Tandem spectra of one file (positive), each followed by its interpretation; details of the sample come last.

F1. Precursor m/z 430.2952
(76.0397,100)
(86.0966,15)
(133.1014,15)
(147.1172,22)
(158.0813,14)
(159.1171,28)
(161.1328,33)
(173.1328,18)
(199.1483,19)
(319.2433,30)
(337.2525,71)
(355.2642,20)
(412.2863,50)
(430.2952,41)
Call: The ion is C26H40NO4+. Estimated probability 1.00. Eluted at 4.0 min.
Annotated peaks: 76.0397 = C2H6NO2+; 86.0966 = C5H12N+; 133.1014 = C10H13+; 147.1172 = C11H15+; 158.0813 = C7H12NO3+; 159.1171 = C12H15+; 161.1328 = C12H17+; 173.1328 = C13H17+; 199.1483 = C15H19+; 319.2433 = C24H31+; 337.2525 = C24H33O+ loss of C2H7NO3; 355.2642 = C24H35O2+ loss of C2H5NO2; 412.2863 = C26H38NO3+ loss of H2O; 430.2952 = C26H40NO4+ precursor

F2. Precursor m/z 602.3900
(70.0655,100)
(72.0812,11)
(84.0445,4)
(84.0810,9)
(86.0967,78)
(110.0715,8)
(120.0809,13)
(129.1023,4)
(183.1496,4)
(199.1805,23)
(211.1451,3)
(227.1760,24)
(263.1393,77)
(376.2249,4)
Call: Likely formula C32H51N5O6 ([M+H]+, ion C32H52N5O6+). Estimated probability 0.99. Eluted at 4.0 min.
Annotated peaks: 70.0655 = C4H8N+; 72.0812 = C4H10N+; 84.0810 = C5H10N+; 86.0967 = C5H12N+; 110.0715 = C5H8N3+; 120.0809 = C8H10N+; 183.1496 = C10H19N2O+; 199.1805 = C11H23N2O+; 227.1760 = C12H23N2O2+; 263.1393 = C14H19N2O3+; 376.2249 = C20H30N3O4+

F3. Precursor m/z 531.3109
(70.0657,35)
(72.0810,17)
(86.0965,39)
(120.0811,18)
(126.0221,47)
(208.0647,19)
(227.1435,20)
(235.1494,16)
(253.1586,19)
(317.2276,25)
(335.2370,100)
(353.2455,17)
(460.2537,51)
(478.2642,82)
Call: Likely formula C26H43NO7S ([M+NH4]+, ion C26H47N2O7S+). Estimated probability 0.94. Eluted at 4.0 min.
Chance of each structure for C26H43NO7S [M+NH4]+: 7-oxo-taurodeoxycholate, CC(CCC(=O)NCCS(=O)(=O)O)C1CCC2C3C(=O)CC4CC(O)CCC4(C)C3CC(O)C12C 0.44; other 0.56
Annotated peaks: 70.0657 = C4H8N+; 72.0810 = C4H10N+; 86.0965 = C5H12N+; 120.0811 = C8H10N+; 126.0221 = C2H8NO3S+; 208.0647 = C7H14NO4S+; 227.1435 = C16H19O+; 235.1494 = C18H19+; 353.2455 = C19H33N2O4+; 460.2537 = C26H38NO4S+ loss of H9NO3; 478.2642 = C26H40NO5S+ loss of 2 H2O + NH3

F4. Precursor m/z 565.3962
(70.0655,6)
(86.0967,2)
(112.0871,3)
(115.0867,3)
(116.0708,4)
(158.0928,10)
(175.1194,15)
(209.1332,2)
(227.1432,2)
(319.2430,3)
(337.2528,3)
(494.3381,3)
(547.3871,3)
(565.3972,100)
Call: Arg-CA, C30H52N4O6, [M+H]+, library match (level 2). SMILES CC(CCC(=O)NC(CCCN=C(N)N)C(=O)O)C1CCC2C3C(O)CC4CC(O)CCC4(C)C3CC(O)C12C. Eluted at 4.0 min.
Annotated peaks: 112.0871 = C5H10N3+; 115.0867 = C5H11N2O+; 116.0708 = C5H10NO2+; 158.0928 = C6H12N3O2+ (piece *C(CCCN=C(N)N)C(=O)O); 175.1194 = C6H15N4O2+ (piece *NC(CCCN=C(N)N)C(=O)O); 209.1332 = C16H17+; 227.1432 = C16H19O+; 494.3381 = C30H44N3O3+ loss of H9NO3; 547.3871 = C30H51N4O5+ loss of H2O; 565.3972 = C30H53N4O6+ precursor

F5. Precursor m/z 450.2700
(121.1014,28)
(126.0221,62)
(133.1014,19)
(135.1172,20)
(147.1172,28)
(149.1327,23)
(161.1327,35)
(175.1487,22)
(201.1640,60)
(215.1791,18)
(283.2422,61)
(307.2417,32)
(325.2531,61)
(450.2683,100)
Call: C25H43NO6S, [M+H-2H2O]+, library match (level 2). SMILES CC(CC(=O)NCCS(=O)(=O)O)C1CCC2C3C(O)CC4CC(O)CCC4(C)C3CCC12C Isomers are not excluded. Eluted at 4.0 min.
Annotated peaks: 121.1014 = C9H13+; 126.0221 = C2H8NO3S+; 133.1014 = C10H13+; 135.1172 = C10H15+; 147.1172 = C11H15+; 149.1327 = C11H17+; 161.1327 = C12H17+; 175.1487 = C13H19+; 201.1640 = C15H21+; 215.1791 = C16H23+; 283.2422 = C21H31+; 307.2417 = C23H31+; 325.2531 = C23H33O+; 450.2683 = C25H40NO4S+ precursor

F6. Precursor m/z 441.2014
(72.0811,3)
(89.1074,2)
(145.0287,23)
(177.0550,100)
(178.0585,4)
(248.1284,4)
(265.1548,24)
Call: Level 3: C24H28N2O6 | [M+H]+ | Diferuloyl putrescine or isomer | COc1cc(C=CC(=O)NCCCCNC(=O)C=Cc2ccc(O)c(OC)c2)ccc1O. Eluted at 4.1 min.
Annotated peaks: 145.0287 = C9H5O2+; 177.0550 = C10H9O3+; 248.1284 = C14H18NO3+; 265.1548 = C14H21N2O3+

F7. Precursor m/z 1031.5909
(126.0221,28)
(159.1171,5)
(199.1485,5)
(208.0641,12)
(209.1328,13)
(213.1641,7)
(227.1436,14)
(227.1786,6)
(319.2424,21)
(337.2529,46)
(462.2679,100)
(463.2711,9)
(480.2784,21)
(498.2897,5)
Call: The ion is C52H91N2O14S2+. Estimated probability 1.00. Eluted at 4.1 min.
Chance of each structure for C26H45NO7S [2M+H]+: Taurocholic acid, CC(CCC(=O)NCCS(=O)(=O)O)C1CCC2C3C(O)CC4CC(O)CCC4(C)C3CC(O)C12C 0.30; other 0.70
Annotated peaks: 126.0221 = C2H8NO3S+; 159.1171 = C12H15+; 199.1485 = C15H19+; 208.0641 = C7H14NO4S+; 213.1641 = C16H21+; 227.1436 = C16H19O+; 462.2679 = C26H40NO4S+

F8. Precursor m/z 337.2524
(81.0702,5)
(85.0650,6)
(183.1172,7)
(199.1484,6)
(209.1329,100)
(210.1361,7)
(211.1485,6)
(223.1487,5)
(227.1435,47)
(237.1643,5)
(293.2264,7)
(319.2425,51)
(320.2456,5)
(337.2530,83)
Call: Best ion formula, uncertain: C24H33O+. Estimated probability 0.84. Eluted at 4.1 min.
Annotated peaks: 81.0702 = C6H9+; 85.0650 = C5H9O+; 183.1172 = C14H15+; 199.1484 = C15H19+; 209.1329 = C16H17+; 211.1485 = C16H19+; 223.1487 = C17H19+; 227.1435 = C16H19O+; 237.1643 = C18H21+; 293.2264 = C22H29+ loss of C2H4O; 319.2425 = C24H31+ loss of H2O; 337.2530 = C24H33O+ precursor

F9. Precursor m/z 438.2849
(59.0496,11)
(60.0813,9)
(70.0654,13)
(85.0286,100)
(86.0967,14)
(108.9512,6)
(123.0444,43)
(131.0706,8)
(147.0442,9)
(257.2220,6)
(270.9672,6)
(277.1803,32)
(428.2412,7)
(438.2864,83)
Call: acylcarnitine; CAR 17:4;O2; C24H39NO6; [M+H]+. The places of the oxygens and of any double bond are not determined. Eluted at 4.2 min.
Annotated peaks: 59.0496 = C3H7O+; 60.0813 = C3H10N+; 70.0654 = C4H8N+; 85.0286 = C4H5O2+; 86.0967 = C5H12N+; 123.0444 = C7H7O2+; 131.0706 = C6H11O3+; 147.0442 = C9H7O2+; 277.1803 = C17H25O3+; 438.2864 = C24H40NO6+ precursor

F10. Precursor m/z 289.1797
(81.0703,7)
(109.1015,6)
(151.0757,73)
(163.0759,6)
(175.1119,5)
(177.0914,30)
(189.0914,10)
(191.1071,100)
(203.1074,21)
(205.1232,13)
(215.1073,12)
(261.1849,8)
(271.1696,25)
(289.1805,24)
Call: The ion is C18H25O3+. Estimated probability 0.99. Eluted at 4.2 min.
Annotated peaks: 81.0703 = C6H9+; 109.1015 = C8H13+; 151.0757 = C9H11O2+; 163.0759 = C10H11O2+; 175.1119 = C12H15O+; 177.0914 = C11H13O2+; 189.0914 = C12H13O2+; 191.1071 = C12H15O2+ loss of C6H10O; 203.1074 = C13H15O2+ loss of C5H10O; 205.1232 = C13H17O2+ loss of C5H8O; 215.1073 = C14H15O2+ loss of C4H10O; 261.1849 = C17H25O2+ loss of CO; 271.1696 = C18H23O2+ loss of H2O; 289.1805 = C18H25O3+ precursor

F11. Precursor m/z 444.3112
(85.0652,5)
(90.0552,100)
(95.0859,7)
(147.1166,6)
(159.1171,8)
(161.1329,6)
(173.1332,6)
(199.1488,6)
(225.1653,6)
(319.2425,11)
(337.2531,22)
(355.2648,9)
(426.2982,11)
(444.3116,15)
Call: Likely formula C27H45NO6 ([M+H-2H2O]+, ion C27H42NO4+). Estimated probability 0.81. Eluted at 4.2 min.
Chance of each structure for C27H45NO6 [M+H-2H2O]+: Ala-aMCA, CC(NC(=O)CCC(C)C1CCC2C3C(O)C(O)C4CC(O)CCC4(C)C3CCC12C)C(=O)O (in silico) 0.22; other 0.78
Annotated peaks: 85.0652 = C5H9O+; 90.0552 = C3H8NO2+; 95.0859 = C7H11+; 147.1166 = C11H15+; 159.1171 = C12H15+; 161.1329 = C12H17+; 173.1332 = C13H17+; 199.1488 = C15H19+; 319.2425 = C24H31+; 337.2531 = C24H33O+; 355.2648 = C24H35O2+ loss of C3H7NO2; 444.3116 = C27H42NO4+ precursor

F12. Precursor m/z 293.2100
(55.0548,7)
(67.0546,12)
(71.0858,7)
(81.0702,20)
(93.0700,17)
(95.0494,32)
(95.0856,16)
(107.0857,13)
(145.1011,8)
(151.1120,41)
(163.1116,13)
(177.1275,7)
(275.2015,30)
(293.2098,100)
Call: No confident match or formula. Eluted at 4.3 min.

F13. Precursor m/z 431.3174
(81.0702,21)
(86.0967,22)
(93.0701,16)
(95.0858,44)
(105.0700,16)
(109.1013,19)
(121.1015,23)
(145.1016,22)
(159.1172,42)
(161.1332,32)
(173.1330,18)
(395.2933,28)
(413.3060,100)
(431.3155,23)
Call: The ion is best explained as C27H43O4+. Eluted at 4.3 min.
Annotated peaks: 81.0702 = C6H9+; 93.0701 = C7H9+; 95.0858 = C7H11+; 105.0700 = C8H9+; 109.1013 = C8H13+; 121.1015 = C9H13+; 145.1016 = C11H13+; 159.1172 = C12H15+; 161.1332 = C12H17+; 173.1330 = C13H17+; 413.3060 = C27H41O3+ loss of H2O; 431.3155 = C27H43O4+ precursor

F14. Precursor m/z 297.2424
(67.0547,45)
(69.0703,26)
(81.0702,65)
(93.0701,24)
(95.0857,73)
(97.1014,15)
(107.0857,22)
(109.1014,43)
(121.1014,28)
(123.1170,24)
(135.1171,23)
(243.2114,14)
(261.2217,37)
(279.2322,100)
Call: The ion is C18H33O3+. Estimated probability 1.00. Eluted at 4.3 min.
Annotated peaks: 67.0547 = C5H7+; 69.0703 = C5H9+; 81.0702 = C6H9+; 93.0701 = C7H9+; 95.0857 = C7H11+; 97.1014 = C7H13+; 107.0857 = C8H11+; 109.1014 = C8H13+; 121.1014 = C9H13+; 123.1170 = C9H15+; 135.1171 = C10H15+; 243.2114 = C18H27+ loss of 3 H2O; 261.2217 = C18H29O+ loss of 2 H2O; 279.2322 = C18H31O2+ loss of H2O

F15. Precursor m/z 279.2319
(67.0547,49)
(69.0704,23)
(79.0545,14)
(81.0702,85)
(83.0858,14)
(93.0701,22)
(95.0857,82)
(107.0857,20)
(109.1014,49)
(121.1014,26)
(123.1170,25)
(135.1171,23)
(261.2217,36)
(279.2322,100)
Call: The ion is C18H31O2+. Estimated probability 1.00. Eluted at 4.3 min.
Annotated peaks: 67.0547 = C5H7+; 69.0704 = C5H9+; 79.0545 = C6H7+; 81.0702 = C6H9+; 83.0858 = C6H11+; 93.0701 = C7H9+; 95.0857 = C7H11+; 107.0857 = C8H11+; 109.1014 = C8H13+; 121.1014 = C9H13+; 123.1170 = C9H15+; 135.1171 = C10H15+; 261.2217 = C18H29O+ loss of H2O; 279.2322 = C18H31O2+ precursor

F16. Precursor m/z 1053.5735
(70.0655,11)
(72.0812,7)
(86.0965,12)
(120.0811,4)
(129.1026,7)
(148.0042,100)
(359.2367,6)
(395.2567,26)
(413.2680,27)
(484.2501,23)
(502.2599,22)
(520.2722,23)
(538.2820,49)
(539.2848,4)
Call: The ion is C52H90N2NaO14S2+. Estimated probability 1.00. Eluted at 4.3 min.
Chance of each structure for C26H45NO7S [2M+Na]+: taurohyocholic acid, CC(CCC(=O)NCCS(=O)(=O)O)C1CCC2C3C(O)C(O)C4CC(O)CCC4(C)C3CCC12C 0.13; Taurocholic acid, CC(CCC(=O)NCCS(=O)(=O)O)C1CCC2C3C(O)CC4CC(O)CCC4(C)C3CC(O)C12C 0.07; other 0.80
Annotated peaks: 70.0655 = C4H8N+; 72.0812 = C4H10N+; 86.0965 = C5H12N+

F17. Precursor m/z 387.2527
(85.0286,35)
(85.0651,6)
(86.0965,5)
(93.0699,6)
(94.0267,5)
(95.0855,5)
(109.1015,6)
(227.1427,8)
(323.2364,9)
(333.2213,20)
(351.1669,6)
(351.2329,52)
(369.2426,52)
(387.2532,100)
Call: Best ion formula, uncertain: C24H35O4+. Estimated probability 0.80. Eluted at 4.3 min.
Annotated peaks: 85.0286 = C4H5O2+; 85.0651 = C5H9O+; 93.0699 = C7H9+; 95.0855 = C7H11+; 109.1015 = C8H13+; 227.1427 = C16H19O+; 323.2364 = C23H31O+ loss of CH2O2 + H2O; 333.2213 = C24H29O+ loss of 3 H2O; 351.2329 = C24H31O2+ loss of 2 H2O; 369.2426 = C24H33O3+ loss of H2O; 387.2532 = C24H35O4+ precursor

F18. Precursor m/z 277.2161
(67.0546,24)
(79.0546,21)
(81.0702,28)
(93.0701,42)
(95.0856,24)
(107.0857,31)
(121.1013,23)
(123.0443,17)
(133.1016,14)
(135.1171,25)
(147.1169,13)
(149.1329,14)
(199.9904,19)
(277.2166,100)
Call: The ion is C18H29O2+. Estimated probability 1.00. Eluted at 4.3 min.
Annotated peaks: 67.0546 = C5H7+; 79.0546 = C6H7+; 81.0702 = C6H9+; 93.0701 = C7H9+; 95.0856 = C7H11+; 107.0857 = C8H11+; 121.1013 = C9H13+; 123.0443 = C7H7O2+; 133.1016 = C10H13+; 135.1171 = C10H15+; 147.1169 = C11H15+; 149.1329 = C11H17+; 277.2166 = C18H29O2+ precursor

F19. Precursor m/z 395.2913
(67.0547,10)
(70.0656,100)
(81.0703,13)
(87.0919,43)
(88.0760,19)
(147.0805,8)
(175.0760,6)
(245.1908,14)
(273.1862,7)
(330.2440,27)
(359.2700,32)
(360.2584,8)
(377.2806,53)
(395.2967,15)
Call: Likely formula C22H38N2O4 ([M+H]+, ion C22H39N2O4+). Estimated probability 0.84. Eluted at 4.4 min.
Annotated peaks: 67.0547 = C5H7+; 70.0656 = C4H8N+; 81.0703 = C6H9+; 87.0919 = C4H11N2+; 88.0760 = C4H10NO+; 147.0805 = C10H11O+; 175.0760 = C11H11O2+; 245.1908 = C17H25O+; 330.2440 = C21H32NO2+ loss of CH7NO2; 359.2700 = C22H35N2O2+ loss of 2 H2O; 377.2806 = C22H37N2O3+ loss of H2O

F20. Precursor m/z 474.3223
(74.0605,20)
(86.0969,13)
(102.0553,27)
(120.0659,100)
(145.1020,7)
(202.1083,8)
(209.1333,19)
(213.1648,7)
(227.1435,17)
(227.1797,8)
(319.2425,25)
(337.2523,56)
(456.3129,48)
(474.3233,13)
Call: The ion is C28H44NO5+. Estimated probability 1.00. Eluted at 4.4 min.
Annotated peaks: 74.0605 = C3H8NO+; 86.0969 = C5H12N+; 102.0553 = C4H8NO2+; 120.0659 = C4H10NO3+; 145.1020 = C11H13+; 202.1083 = C9H16NO4+; 209.1333 = C16H17+; 213.1648 = C16H21+; 227.1435 = C16H19O+; 227.1797 = C17H23+; 337.2523 = C24H33O+; 456.3129 = C28H42NO4+ loss of H2O; 474.3233 = C28H44NO5+ precursor

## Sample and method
Organism or sample type: Mus musculus
Instrument: Q Exactive
Extract: methanol-water (1:1)
Method: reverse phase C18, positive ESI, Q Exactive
Material: jejunum
Title: ABX 3D Mouse Plates 1-16
